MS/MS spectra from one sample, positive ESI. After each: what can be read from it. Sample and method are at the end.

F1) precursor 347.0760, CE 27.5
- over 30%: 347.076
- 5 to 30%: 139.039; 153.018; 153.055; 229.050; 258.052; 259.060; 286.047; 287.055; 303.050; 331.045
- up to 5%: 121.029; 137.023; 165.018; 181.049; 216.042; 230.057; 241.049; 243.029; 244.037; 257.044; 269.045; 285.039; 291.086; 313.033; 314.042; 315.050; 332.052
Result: [M+H]+ of Syringetin (C17H14O8); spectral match. O(C)c1cc(-c2oc3cc(O)cc(O)c3c(=O)c2O)cc(OC)c1O. Belongs to Phenylpropanoids and polyketides > Flavonoids.
Peaks: m/z 121.029 C7H5O2+; m/z 137.023 C7H5O3+; m/z 139.039 C7H7O3+; m/z 153.018 C7H5O4+; m/z 153.055 C8H9O3+ (*c1cc(OC)c(O)c(OC)c1); m/z 165.018 C8H5O4+; m/z 181.049 C9H9O4+; m/z 216.042 C12H8O4+•; m/z 229.050 C13H9O4+; m/z 230.057 C13H10O4+•; m/z 241.049 C14H9O4+; m/z 243.029 C13H7O5+; m/z 244.037 C13H8O5+•; m/z 257.044 C14H9O5+ (loss of C3H6O3); m/z 258.052 C14H10O5+•; m/z 259.060 C14H11O5+ (loss of C3H4O3); m/z 269.045 C15H9O5+ (loss of C2H6O3); m/z 285.039 C15H9O6+ (loss of C2H6O2); m/z 286.047 C15H10O6+•; m/z 287.055 C15H11O6+ (loss of C2H4O2); m/z 303.050 C15H11O7+ (loss of C2H4O); m/z 314.042 C16H10O7+•; m/z 315.050 C16H11O7+ (loss of CH4O); m/z 331.045 C16H11O8+ (loss of CH4); m/z 347.076 C17H15O8+ (precursor)

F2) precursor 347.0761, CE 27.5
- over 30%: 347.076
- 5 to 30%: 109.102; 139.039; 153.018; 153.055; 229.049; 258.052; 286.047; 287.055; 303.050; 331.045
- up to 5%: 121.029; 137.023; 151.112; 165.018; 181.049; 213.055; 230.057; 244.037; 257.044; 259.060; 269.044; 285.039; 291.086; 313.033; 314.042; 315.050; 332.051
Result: Level 3: C17H14O8 | [M+H]+ | Syringetin or isomer | COc1cc(-c2oc3cc(O)cc(O)c3c(=O)c2O)cc(OC)c1O. Compound class: Phenylpropanoids and polyketides > Flavonoids.
Peaks: m/z 121.029 C7H5O2+; m/z 137.023 C7H5O3+; m/z 139.039 C7H7O3+; m/z 153.018 C7H5O4+; m/z 153.055 C8H9O3+; m/z 165.018 C8H5O4+; m/z 181.049 C9H9O4+; m/z 213.055 C13H9O3+; m/z 229.049 C13H9O4+; m/z 230.057 C13H10O4+•; m/z 244.037 C13H8O5+•; m/z 257.044 C14H9O5+ (loss of C3H6O3); m/z 258.052 C14H10O5+•; m/z 259.060 C14H11O5+ (loss of C3H4O3); m/z 269.044 C15H9O5+ (loss of C2H6O3); m/z 285.039 C15H9O6+ (loss of C2H6O2); m/z 286.047 C15H10O6+•; m/z 287.055 C15H11O6+ (loss of C2H4O2); m/z 291.086 C15H15O6+ (loss of C2O2); m/z 303.050 C15H11O7+ (loss of C2H4O); m/z 314.042 C16H10O7+•; m/z 315.050 C16H11O7+ (loss of CH4O); m/z 331.045 C16H11O8+ (loss of CH4); m/z 347.076 C17H15O8+ (precursor)

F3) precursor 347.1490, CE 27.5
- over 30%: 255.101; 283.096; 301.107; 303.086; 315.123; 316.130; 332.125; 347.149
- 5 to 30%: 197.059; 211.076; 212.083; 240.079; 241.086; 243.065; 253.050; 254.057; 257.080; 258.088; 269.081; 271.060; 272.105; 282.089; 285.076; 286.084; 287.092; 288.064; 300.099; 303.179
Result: Likely formula C19H22O6 ([M+H]+, ion C19H23O6+). Estimated probability 0.98.
Chance of each structure for C19H22O6 [M+H]+: 2,4,6,7,8-pentamethoxy-9,10-dihydrophenanthren-3-ol, COc1cc2c(c(OC)c1O)-c1cc(OC)c(OC)c(OC)c1CC2, p=0.07; 1,2,2,5,6-pentamethoxy-9,10-dihydrophenanthren-3-one, COC1=C2CCc3ccc(OC)c(OC)c3C2=CC(=O)C1(OC)OC, p=0.04; none of these, p=0.89
Peaks: m/z 197.059 C13H9O2+; m/z 211.076 C14H11O2+; m/z 212.083 C14H12O2+•; m/z 240.079 C15H12O3+•; m/z 241.086 C15H13O3+; m/z 243.065 C14H11O4+; m/z 255.101 C16H15O3+ (loss of C3H8O3); m/z 257.080 C15H13O4+ (loss of C4H10O2); m/z 258.088 C15H14O4+•; m/z 269.081 C16H13O4+ (loss of C3H10O2); m/z 272.105 C16H16O4+•; m/z 282.089 C17H14O4+•; m/z 283.096 C17H15O4+ (loss of C2H8O2); m/z 285.076 C16H13O5+ (loss of C3H10O); m/z 287.092 C16H15O5+ (loss of C3H8O); m/z 300.099 C17H16O5+•; m/z 301.107 C17H17O5+ (loss of C2H6O); m/z 303.086 C16H15O6+ (loss of C3H8); m/z 315.123 C18H19O5+ (loss of CH4O); m/z 332.125 C18H20O6+•; m/z 347.149 C19H23O6+ (precursor)

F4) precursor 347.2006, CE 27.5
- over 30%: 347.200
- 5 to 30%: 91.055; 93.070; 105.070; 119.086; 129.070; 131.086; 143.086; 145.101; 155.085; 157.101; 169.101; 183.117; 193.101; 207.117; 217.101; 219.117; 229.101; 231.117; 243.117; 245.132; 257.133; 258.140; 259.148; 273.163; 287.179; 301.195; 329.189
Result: Ion formula probably C24H27O2+. Estimated probability 0.89.
Peaks: m/z 91.055 C7H7+; m/z 93.070 C7H9+; m/z 105.070 C8H9+; m/z 119.086 C9H11+; m/z 129.070 C10H9+; m/z 131.086 C10H11+; m/z 143.086 C11H11+; m/z 145.101 C11H13+; m/z 155.085 C12H11+; m/z 157.101 C12H13+; m/z 169.101 C13H13+; m/z 183.117 C14H15+; m/z 193.101 C15H13+; m/z 207.117 C16H15+; m/z 217.101 C17H13+; m/z 219.117 C17H15+; m/z 229.101 C18H13+; m/z 231.117 C18H15+; m/z 243.117 C19H15+; m/z 245.132 C19H17+; m/z 257.133 C20H17+ (loss of C4H10O2); m/z 258.140 C20H18+•; m/z 259.148 C20H19+ (loss of C4H8O2); m/z 287.179 C22H23+ (loss of C2H4O2); m/z 301.195 C23H25+ (loss of CH2O2); m/z 347.200 C24H27O2+ (precursor)

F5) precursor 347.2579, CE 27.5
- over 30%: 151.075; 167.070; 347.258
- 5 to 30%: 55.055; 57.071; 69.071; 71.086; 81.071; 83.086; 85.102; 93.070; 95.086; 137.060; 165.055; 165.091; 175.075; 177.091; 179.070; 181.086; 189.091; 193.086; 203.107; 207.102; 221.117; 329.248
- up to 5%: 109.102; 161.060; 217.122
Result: Composition C22H35O3+; not identified further. Estimated probability 0.98.
Peaks: m/z 55.055 C4H7+; m/z 57.071 C4H9+; m/z 69.071 C5H9+; m/z 71.086 C5H11+; m/z 81.071 C6H9+; m/z 83.086 C6H11+; m/z 85.102 C6H13+; m/z 93.070 C7H9+; m/z 95.086 C7H11+; m/z 109.102 C8H13+; m/z 137.060 C8H9O2+; m/z 151.075 C9H11O2+; m/z 161.060 C10H9O2+; m/z 165.055 C9H9O3+; m/z 165.091 C10H13O2+; m/z 167.070 C9H11O3+; m/z 175.075 C11H11O2+; m/z 177.091 C11H13O2+; m/z 179.070 C10H11O3+; m/z 181.086 C10H13O3+; m/z 189.091 C12H13O2+; m/z 193.086 C11H13O3+; m/z 203.107 C13H15O2+; m/z 207.102 C12H15O3+; m/z 217.122 C14H17O2+; m/z 221.117 C13H17O3+; m/z 329.248 C22H33O2+ (loss of H2O); m/z 347.258 C22H35O3+ (precursor)

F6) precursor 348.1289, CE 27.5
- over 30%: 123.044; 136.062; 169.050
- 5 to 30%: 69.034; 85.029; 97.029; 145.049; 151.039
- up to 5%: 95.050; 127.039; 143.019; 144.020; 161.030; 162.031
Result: Likely formula C14H18O9 ([M+NH4]+, ion C14H22NO9+). Class: Organooxygen compounds. Estimated probability 0.98.
Chance of each structure for C14H18O9 [M+NH4]+: O=C(O)Cc1ccc(O)cc1OC1OC(CO)C(O)C(O)C1O, p=0.44; Phenylacetic acid + 2O, O-Hex, O=C(O)Cc1cc(O)ccc1OC1OC(CO)C(O)C(O)C1O, p=0.17; O=C(O)Cc1ccc(O)c(OC2OC(CO)C(O)C(O)C2O)c1, p=0.05; none of these, p=0.34
Peaks: m/z 69.034 C4H5O+; m/z 85.029 C4H5O2+; m/z 97.029 C5H5O2+; m/z 123.044 C7H7O2+; m/z 143.019 C2H7O7+; m/z 145.049 C6H9O4+; m/z 151.039 C8H7O3+; m/z 169.050 C8H9O4+

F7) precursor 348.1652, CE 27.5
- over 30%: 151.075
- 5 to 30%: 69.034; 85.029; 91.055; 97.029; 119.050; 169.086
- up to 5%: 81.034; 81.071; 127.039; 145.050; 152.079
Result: Formula C15H22O8, ion [M+NH4]+. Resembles Homovanillyl alcohol 4-O-glucoside (COc1cc(CCO)ccc1OC1OC(CO)C(O)C(O)C1O) but not peak for peak; possibly an isomer. Compound class: Organic oxygen compounds > Organooxygen compounds.
Peaks: m/z 81.034 C5H5O+; m/z 81.071 C6H9+; m/z 85.029 C4H5O2+; m/z 91.055 C7H7+; m/z 119.050 C8H7O+; m/z 145.050 C6H9O4+; m/z 151.075 C9H11O2+; m/z 169.086 C9H13O3+

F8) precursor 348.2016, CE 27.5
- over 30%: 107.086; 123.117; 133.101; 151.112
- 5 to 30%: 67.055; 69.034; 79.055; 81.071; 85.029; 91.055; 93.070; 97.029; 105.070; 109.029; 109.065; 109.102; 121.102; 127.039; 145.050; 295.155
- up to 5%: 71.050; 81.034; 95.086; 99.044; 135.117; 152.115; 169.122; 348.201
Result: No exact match. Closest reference: 2-(hydroxymethyl)-6-(6-hydroxy-6-methyl-3-propan-2-ylcyclohex-3-en-1-yl)oxyoxane-3,4,5-triol, CC(C)C1=CCC(C)(O)C(OC2OC(CO)C(O)C(O)C2O)C1 ([M+NH4]+ 350.2173), shifted by -2.0157 (-H2). 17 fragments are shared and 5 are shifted. Likely C16H26O7, observed as [M+NH4]+. The scaffold is a hypothesis.
Peaks: m/z 67.055 C5H7+; m/z 69.034 C4H5O+; m/z 79.055 C6H7+; m/z 81.071 C6H9+; m/z 85.029 C4H5O2+; m/z 91.055 C7H7+; m/z 93.070 C7H9+; m/z 95.086 C7H11+; m/z 97.029 C5H5O2+; m/z 105.070 C8H9+; m/z 107.086 C8H11+; m/z 109.102 C8H13+; m/z 127.039 C6H7O3+; m/z 133.101 C10H13+; m/z 135.117 C10H15+; m/z 145.050 C6H9O4+; m/z 151.112 C10H15O+; m/z 169.122 C10H17O2+; m/z 348.201 C16H30NO7+ (precursor)

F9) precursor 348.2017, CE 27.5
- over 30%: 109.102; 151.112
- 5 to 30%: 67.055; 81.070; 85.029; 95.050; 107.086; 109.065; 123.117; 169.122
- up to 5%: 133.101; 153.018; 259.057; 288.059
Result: Likely formula C16H26O7 ([M+NH4]+, ion C16H30NO7+). Estimated probability 0.96.
Peaks: m/z 67.055 C5H7+; m/z 81.070 C6H9+; m/z 85.029 C4H5O2+; m/z 95.050 C6H7O+; m/z 107.086 C8H11+; m/z 109.065 C7H9O+; m/z 109.102 C8H13+; m/z 123.117 C9H15+; m/z 151.112 C10H15O+; m/z 169.122 C10H17O2+

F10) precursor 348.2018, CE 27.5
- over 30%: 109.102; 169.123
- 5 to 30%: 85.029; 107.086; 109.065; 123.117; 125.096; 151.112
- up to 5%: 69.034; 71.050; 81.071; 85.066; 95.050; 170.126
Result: Likely formula C16H26O7 ([M+NH4]+, ion C16H30NO7+). Estimated probability 0.97.
Peaks: m/z 69.034 C4H5O+; m/z 81.071 C6H9+; m/z 85.029 C4H5O2+; m/z 85.066 C5H9O+; m/z 107.086 C8H11+; m/z 109.065 C7H9O+; m/z 109.102 C8H13+; m/z 123.117 C9H15+; m/z 125.096 C8H13O+; m/z 151.112 C10H15O+; m/z 169.123 C10H17O2+

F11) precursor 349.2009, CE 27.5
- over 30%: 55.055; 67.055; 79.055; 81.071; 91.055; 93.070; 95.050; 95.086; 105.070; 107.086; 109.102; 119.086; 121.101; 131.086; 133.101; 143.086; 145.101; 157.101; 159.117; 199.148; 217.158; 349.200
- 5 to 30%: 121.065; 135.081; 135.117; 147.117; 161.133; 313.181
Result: The ion is best explained as C20H29O5+.
Peaks: m/z 55.055 C4H7+; m/z 67.055 C5H7+; m/z 79.055 C6H7+; m/z 81.071 C6H9+; m/z 91.055 C7H7+; m/z 93.070 C7H9+; m/z 95.050 C6H7O+; m/z 95.086 C7H11+; m/z 105.070 C8H9+; m/z 107.086 C8H11+; m/z 109.102 C8H13+; m/z 119.086 C9H11+; m/z 121.065 C8H9O+; m/z 121.101 C9H13+; m/z 131.086 C10H11+; m/z 133.101 C10H13+; m/z 135.081 C9H11O+; m/z 135.117 C10H15+; m/z 143.086 C11H11+; m/z 145.101 C11H13+; m/z 147.117 C11H15+; m/z 157.101 C12H13+; m/z 159.117 C12H15+; m/z 161.133 C12H17+; m/z 199.148 C15H19+; m/z 217.158 C15H21O+; m/z 313.181 C20H25O3+ (loss of 2 H2O); m/z 349.200 C20H29O5+ (precursor)

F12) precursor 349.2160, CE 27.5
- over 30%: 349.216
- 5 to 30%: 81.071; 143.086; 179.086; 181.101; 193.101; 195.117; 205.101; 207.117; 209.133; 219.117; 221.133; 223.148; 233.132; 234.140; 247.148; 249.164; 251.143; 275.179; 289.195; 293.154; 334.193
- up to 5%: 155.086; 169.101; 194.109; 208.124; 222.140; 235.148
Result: Composition C24H29O2+; not identified further. Estimated probability 0.92.
Peaks: m/z 81.071 C6H9+; m/z 143.086 C11H11+; m/z 155.086 C12H11+; m/z 169.101 C13H13+; m/z 179.086 C14H11+; m/z 181.101 C14H13+; m/z 193.101 C15H13+; m/z 194.109 C15H14+•; m/z 195.117 C15H15+; m/z 205.101 C16H13+; m/z 207.117 C16H15+; m/z 208.124 C16H16+•; m/z 209.133 C16H17+; m/z 219.117 C17H15+; m/z 221.133 C17H17+; m/z 222.140 C17H18+•; m/z 223.148 C17H19+; m/z 233.132 C18H17+; m/z 234.140 C18H18+•; m/z 235.148 C18H19+; m/z 247.148 C19H19+; m/z 249.164 C19H21+; m/z 251.143 C18H19O+ (loss of C6H10O); m/z 275.179 C21H23+ (loss of C3H6O2); m/z 289.195 C22H25+ (loss of C2H4O2); m/z 293.154 C20H21O2+ (loss of C4H8); m/z 334.193 C23H26O2+•; m/z 349.216 C24H29O2+ (precursor)

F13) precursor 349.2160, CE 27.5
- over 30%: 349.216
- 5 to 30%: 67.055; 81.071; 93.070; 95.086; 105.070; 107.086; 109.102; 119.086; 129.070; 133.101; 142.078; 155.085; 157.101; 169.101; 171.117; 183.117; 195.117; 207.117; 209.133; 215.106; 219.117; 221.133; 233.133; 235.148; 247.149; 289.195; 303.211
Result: Ion formula probably C24H29O2+. Estimated probability 0.79.
Peaks: m/z 67.055 C5H7+; m/z 81.071 C6H9+; m/z 93.070 C7H9+; m/z 95.086 C7H11+; m/z 105.070 C8H9+; m/z 107.086 C8H11+; m/z 109.102 C8H13+; m/z 119.086 C9H11+; m/z 129.070 C10H9+; m/z 133.101 C10H13+; m/z 142.078 C11H10+•; m/z 155.085 C12H11+; m/z 157.101 C12H13+; m/z 169.101 C13H13+; m/z 171.117 C13H15+; m/z 183.117 C14H15+; m/z 195.117 C15H15+; m/z 207.117 C16H15+; m/z 209.133 C16H17+; m/z 215.106 C14H15O2+; m/z 219.117 C17H15+; m/z 221.133 C17H17+; m/z 233.133 C18H17+; m/z 235.148 C18H19+; m/z 247.149 C19H19+; m/z 289.195 C22H25+ (loss of C2H4O2); m/z 303.211 C23H27+ (loss of CH2O2); m/z 349.216 C24H29O2+ (precursor)

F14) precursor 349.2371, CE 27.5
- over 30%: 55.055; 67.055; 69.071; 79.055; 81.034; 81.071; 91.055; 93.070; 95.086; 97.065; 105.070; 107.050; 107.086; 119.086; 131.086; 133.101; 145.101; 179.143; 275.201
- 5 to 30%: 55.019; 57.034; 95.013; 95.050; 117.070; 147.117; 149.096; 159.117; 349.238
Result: Composition C21H33O4+; not identified further. Estimated probability 1.00.
Chance of each structure for C21H34O5 [M+H-H2O]+: CCC=CCC1C(=O)C=CC1CCCCCCCC(=O)OCC(O)CO, p=0.38; none of these, p=0.62
Peaks: m/z 55.019 C3H3O+; m/z 55.055 C4H7+; m/z 57.034 C3H5O+; m/z 67.055 C5H7+; m/z 69.071 C5H9+; m/z 79.055 C6H7+; m/z 81.034 C5H5O+; m/z 81.071 C6H9+; m/z 91.055 C7H7+; m/z 93.070 C7H9+; m/z 95.013 C5H3O2+; m/z 95.050 C6H7O+; m/z 95.086 C7H11+; m/z 97.065 C6H9O+; m/z 105.070 C8H9+; m/z 107.050 C7H7O+; m/z 107.086 C8H11+; m/z 117.070 C9H9+; m/z 119.086 C9H11+; m/z 131.086 C10H11+; m/z 133.101 C10H13+; m/z 145.101 C11H13+; m/z 147.117 C11H15+; m/z 149.096 C10H13O+; m/z 159.117 C12H15+; m/z 179.143 C12H19O+; m/z 275.201 C18H27O2+ (loss of C3H6O2); m/z 349.238 C21H33O4+ (precursor)

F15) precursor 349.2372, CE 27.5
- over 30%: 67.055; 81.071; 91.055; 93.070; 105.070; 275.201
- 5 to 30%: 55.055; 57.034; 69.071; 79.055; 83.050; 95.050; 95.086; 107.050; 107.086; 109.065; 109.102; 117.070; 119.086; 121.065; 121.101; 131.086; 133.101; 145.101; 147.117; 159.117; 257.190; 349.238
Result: Composition C21H33O4+; not identified further. Estimated probability 1.00.
Chance of each structure for C21H34O5 [M+H-H2O]+: CCC=CCC1C(=O)C=CC1CCCCCCCC(=O)OCC(O)CO, p=0.38; none of these, p=0.62
Peaks: m/z 55.055 C4H7+; m/z 57.034 C3H5O+; m/z 67.055 C5H7+; m/z 69.071 C5H9+; m/z 79.055 C6H7+; m/z 81.071 C6H9+; m/z 83.050 C5H7O+; m/z 91.055 C7H7+; m/z 93.070 C7H9+; m/z 95.050 C6H7O+; m/z 95.086 C7H11+; m/z 105.070 C8H9+; m/z 107.050 C7H7O+; m/z 107.086 C8H11+; m/z 109.065 C7H9O+; m/z 109.102 C8H13+; m/z 117.070 C9H9+; m/z 119.086 C9H11+; m/z 121.065 C8H9O+; m/z 121.101 C9H13+; m/z 131.086 C10H11+; m/z 133.101 C10H13+; m/z 145.101 C11H13+; m/z 147.117 C11H15+; m/z 159.117 C12H15+; m/z 257.190 C18H25O+ (loss of C3H8O3); m/z 275.201 C18H27O2+ (loss of C3H6O2); m/z 349.238 C21H33O4+ (precursor)

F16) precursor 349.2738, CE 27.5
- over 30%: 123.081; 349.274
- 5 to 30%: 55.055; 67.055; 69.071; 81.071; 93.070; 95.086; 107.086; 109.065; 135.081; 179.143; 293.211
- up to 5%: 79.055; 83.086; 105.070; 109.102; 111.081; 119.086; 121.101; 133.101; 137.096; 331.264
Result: Likely formula C22H36O3 ([M+H]+, ion C22H37O3+). Estimated probability 0.78.
Chance of each structure for C22H36O3 [M+H]+: CCCC=Cc1oc(CCCCCCCCCCC(=O)O)c(C)c1C, p=0.41; none of these, p=0.59
Peaks: m/z 55.055 C4H7+; m/z 67.055 C5H7+; m/z 69.071 C5H9+; m/z 79.055 C6H7+; m/z 81.071 C6H9+; m/z 83.086 C6H11+; m/z 93.070 C7H9+; m/z 95.086 C7H11+; m/z 107.086 C8H11+; m/z 109.065 C7H9O+; m/z 109.102 C8H13+; m/z 119.086 C9H11+; m/z 121.101 C9H13+; m/z 123.081 C8H11O+; m/z 133.101 C10H13+; m/z 135.081 C9H11O+; m/z 137.096 C9H13O+; m/z 179.143 C12H19O+; m/z 293.211 C18H29O3+ (loss of C4H8); m/z 331.264 C22H35O2+ (loss of H2O); m/z 349.274 C22H37O3+ (precursor)

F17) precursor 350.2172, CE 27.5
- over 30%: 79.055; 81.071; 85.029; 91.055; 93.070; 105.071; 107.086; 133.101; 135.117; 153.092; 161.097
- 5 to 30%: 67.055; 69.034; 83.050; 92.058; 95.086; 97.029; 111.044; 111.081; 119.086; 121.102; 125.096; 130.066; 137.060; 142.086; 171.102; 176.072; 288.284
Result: Composition C16H32NO7+; not identified further. Estimated probability 0.99.
Peaks: m/z 67.055 C5H7+; m/z 69.034 C4H5O+; m/z 79.055 C6H7+; m/z 81.071 C6H9+; m/z 83.050 C5H7O+; m/z 85.029 C4H5O2+; m/z 91.055 C7H7+; m/z 93.070 C7H9+; m/z 95.086 C7H11+; m/z 97.029 C5H5O2+; m/z 105.071 C8H9+; m/z 107.086 C8H11+; m/z 111.044 C6H7O2+; m/z 111.081 C7H11O+; m/z 119.086 C9H11+; m/z 121.102 C9H13+; m/z 125.096 C8H13O+; m/z 133.101 C10H13+; m/z 135.117 C10H15+; m/z 137.060 C8H9O2+; m/z 153.092 C9H13O2+; m/z 161.097 C11H13O+; m/z 171.102 C9H15O3+; m/z 176.072 C10H10NO2+

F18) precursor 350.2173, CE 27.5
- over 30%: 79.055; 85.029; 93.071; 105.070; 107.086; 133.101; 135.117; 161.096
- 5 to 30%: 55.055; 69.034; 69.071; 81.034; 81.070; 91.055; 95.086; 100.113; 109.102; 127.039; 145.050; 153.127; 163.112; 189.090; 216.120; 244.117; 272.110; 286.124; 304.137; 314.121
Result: Likely formula C16H28O7 ([M+NH4]+, ion C16H32NO7+). Class: Prenol lipids. Estimated probability 0.92.
Peaks: m/z 55.055 C4H7+; m/z 69.034 C4H5O+; m/z 69.071 C5H9+; m/z 79.055 C6H7+; m/z 81.034 C5H5O+; m/z 81.070 C6H9+; m/z 85.029 C4H5O2+; m/z 91.055 C7H7+; m/z 93.071 C7H9+; m/z 95.086 C7H11+; m/z 105.070 C8H9+; m/z 107.086 C8H11+; m/z 109.102 C8H13+; m/z 127.039 C6H7O3+; m/z 133.101 C10H13+; m/z 135.117 C10H15+; m/z 145.050 C6H9O4+; m/z 153.127 C10H17O+; m/z 161.096 C11H13O+; m/z 163.112 C11H15O+

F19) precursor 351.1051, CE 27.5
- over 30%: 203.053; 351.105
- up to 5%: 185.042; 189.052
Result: Composition C15H20NaO8+; not identified further. Estimated probability 1.00.
Peaks: m/z 189.052 C9H10NaO3+; m/z 203.053 C6H12NaO6+; m/z 351.105 C15H20NaO8+ (precursor)

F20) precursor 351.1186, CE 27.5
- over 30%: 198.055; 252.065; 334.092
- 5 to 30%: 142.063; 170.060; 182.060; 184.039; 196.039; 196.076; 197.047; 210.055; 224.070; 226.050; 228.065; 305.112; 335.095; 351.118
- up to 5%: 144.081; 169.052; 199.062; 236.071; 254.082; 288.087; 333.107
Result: Ion formula probably C16H19N2O7+. Estimated probability 0.89.
Peaks: m/z 170.060 C11H8NO+; m/z 182.060 C12H8NO+; m/z 184.039 C11H6NO2+; m/z 196.076 C13H10NO+; m/z 198.055 C12H8NO2+; m/z 210.055 C13H8NO2+; m/z 224.070 C14H10NO2+; m/z 226.050 C13H8NO3+; m/z 228.065 C13H10NO3+; m/z 252.065 C15H10NO3+ (loss of CH9NO4); m/z 334.092 C16H16NO7+ (loss of NH3); m/z 351.118 C16H19N2O7+ (precursor)

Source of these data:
Study organism: Schisandra chinensis
Acquired on: Q Exactive
Dataset: Reference metabolome of Schisandra chinensis, several tissues, redundant spectra removed
